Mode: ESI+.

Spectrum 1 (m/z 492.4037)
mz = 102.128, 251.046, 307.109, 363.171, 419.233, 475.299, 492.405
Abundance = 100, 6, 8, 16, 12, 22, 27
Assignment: Not annotated. It comes off at 3.8 min.

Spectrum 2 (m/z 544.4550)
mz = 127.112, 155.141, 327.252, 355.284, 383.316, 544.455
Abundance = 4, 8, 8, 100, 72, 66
ion = C8H15O+, -, C19H35O4+, C21H39O4+ (C10H23NO2 lost), C23H43O4+ (C8H19NO2 lost), C31H62NO6+ (precursor)
Assignment: C31H62NO6+; most likely C31H58O6 as [M+NH4]+. No structure assigned. Likely class: Glycerolipids. It comes off at 3.6 min.

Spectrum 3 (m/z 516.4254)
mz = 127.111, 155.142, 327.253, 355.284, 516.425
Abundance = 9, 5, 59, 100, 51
ion = C8H15O+, C10H19O+, C19H35O4+ (C10H23NO2 lost), C21H39O4+ (C8H19NO2 lost), C29H58NO6+ (precursor)
Assignment: C29H58NO6+; most likely C29H54O6 as [M+NH4]+. No structure assigned. Likely class: Glycerolipids. It comes off at 3.5 min.

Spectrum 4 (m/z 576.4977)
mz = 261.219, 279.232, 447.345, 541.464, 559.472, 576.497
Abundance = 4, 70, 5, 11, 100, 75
ion = C18H29O+, C18H31O2+, C28H47O4+ (C8H19N lost), C36H61O3+ (H2O + NH3 lost), C36H63O4+ (NH3 lost), C36H66NO4+ (precursor)
Assignment: C36H66NO4+; most likely C36H62O4 as [M+NH4]+. No structure assigned. Likely class: Fatty Acyls. It comes off at 4.1 min.

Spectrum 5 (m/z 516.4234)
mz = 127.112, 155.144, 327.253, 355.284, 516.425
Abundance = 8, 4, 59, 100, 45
ion = C8H15O+, C10H19O+, C19H35O4+ (C10H23NO2 lost), C21H39O4+ (C8H19NO2 lost), C29H58NO6+ (precursor)
Assignment: C29H58NO6+; most likely C29H54O6 as [M+NH4]+. No structure assigned. Likely class: Glycerolipids. It comes off at 7.4 min.

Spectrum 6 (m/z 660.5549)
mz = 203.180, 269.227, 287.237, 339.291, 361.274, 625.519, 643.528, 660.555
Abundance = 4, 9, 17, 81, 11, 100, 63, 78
ion = C15H23+, C20H29+, C20H31O+, C21H39O3+, C23H37O3+, C41H69O4+ (H2O + NH3 lost), C41H71O5+ (NH3 lost), C41H74NO5+ (precursor)
Assignment: [M+NH4]+ of DG 18:1_20:4, C41H70O5 (rule-based lipid annotation). It comes off at 7.7 min.

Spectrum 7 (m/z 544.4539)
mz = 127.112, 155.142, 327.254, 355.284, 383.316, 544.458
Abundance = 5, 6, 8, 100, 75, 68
ion = C8H15O+, C10H19O+, C19H35O4+, C21H39O4+ (C10H23NO2 lost), C23H43O4+ (C8H19NO2 lost), C31H62NO6+ (precursor)
Assignment: C31H62NO6+; most likely C31H58O6 as [M+NH4]+. No structure assigned. Likely class: Glycerolipids. It comes off at 8.1 min.

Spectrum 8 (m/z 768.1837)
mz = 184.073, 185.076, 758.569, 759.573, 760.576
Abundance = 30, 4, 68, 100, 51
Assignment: Unassigned. It comes off at 6.2 min.

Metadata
Study design: Human vitreous was collected during surgery from patients with different eye diseases and profiled for amino acids and lipids. The design compares diagnosis groups: epiretinal membrane, proliferative diabetic retinopathy and retinal detachment. No treatments were applied.
Run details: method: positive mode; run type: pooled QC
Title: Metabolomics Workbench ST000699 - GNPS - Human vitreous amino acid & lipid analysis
Tags: Metabolomics Workbench, ST000699, MS analysis
